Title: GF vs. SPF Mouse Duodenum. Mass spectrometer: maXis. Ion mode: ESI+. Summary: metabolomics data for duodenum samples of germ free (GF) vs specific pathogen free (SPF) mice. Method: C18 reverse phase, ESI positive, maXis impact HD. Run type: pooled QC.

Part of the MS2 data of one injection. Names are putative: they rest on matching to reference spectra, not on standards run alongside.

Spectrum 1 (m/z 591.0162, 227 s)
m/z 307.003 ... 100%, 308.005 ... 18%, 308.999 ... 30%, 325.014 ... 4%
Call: Ion formula C20H18Cl2N8NaO4S2+; adduct and structure open. Class: Benzene and substituted derivatives. (p = 0.97)

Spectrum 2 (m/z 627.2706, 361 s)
m/z 242.116 ... 4%, 268.097 ... 100% (C16H14NO3+), 269.098 ... 15%, 270.099 ... 5%, 286.111 ... 5%, 313.130 ... 97% (C18H19NO4+•), 314.136 ... 53% (C15H22O7+•), 315.137 ... 12%
Call: Ion formula C36H39N2O8+; adduct and structure open. Class: Coumarins and derivatives. (p = 0.99)

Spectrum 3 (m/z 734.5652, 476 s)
m/z 104.105 ... 8%, 124.995 ... 11%, 164.911 ... 8%, 172.030 ... 12%, 180.911 ... 10%, 184.073 ... 100% (C5H15NO4P+), 185.074 ... 8%, 194.083 ... 8%, 247.066 ... 11%, 248.124 ... 9%, 250.802 ... 8%, 264.269 ... 10% (C18H34N+), 332.962 ... 7%, 337.114 ... 7%, 348.984 ... 8%, 390.206 ... 8%, 397.183 ... 7%, 406.067 ... 7%, 421.235 ... 7% (C20H38O7P+), 429.294 ... 10%, 433.957 ... 7%, 452.753 ... 9%, 525.998 ... 8%, 560.257 ... 8%, 607.277 ... 10%, 612.323 ... 11%, 644.189 ... 8%, 676.997 ... 8%
Call: Lipid: PC 32:0 (C40H80NO8P, [M+H]+).

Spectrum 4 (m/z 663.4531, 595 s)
m/z 87.043 ... 7%, 284.812 ... 6%, 327.078 ... 4% (C18H16O4P+), 383.138 ... 9%, 439.203 ... 30% (C26H32O4P+), 439.262 ... 4%, 440.203 ... 10%, 441.200 ... 4%, 495.264 ... 100% (C30H40O4P+), 495.326 ... 5%, 496.266 ... 40%, 497.275 ... 7%, 551.329 ... 76% (C34H48O4P+), 552.329 ... 33%, 552.408 ... 5%, 553.337 ... 9%, 607.390 ... 39% (C38H56O4P+ loss of C4H8), 608.395 ... 26%, 609.400 ... 4%, 663.448 ... 21% (C42H64O4P+ (precursor))
Call: [M+H]+ of Tris(2,4-di-tert-butylphenyl)phosphate (C42H63O4P); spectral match. c1(C(C)(C)C)ccc(OP(=O)(Oc2ccc(C(C)(C)C)cc2C(C)(C)C)Oc2ccc(C(C)(C)C)cc2C(C)(C)C)c(C(C)(C)C)c1
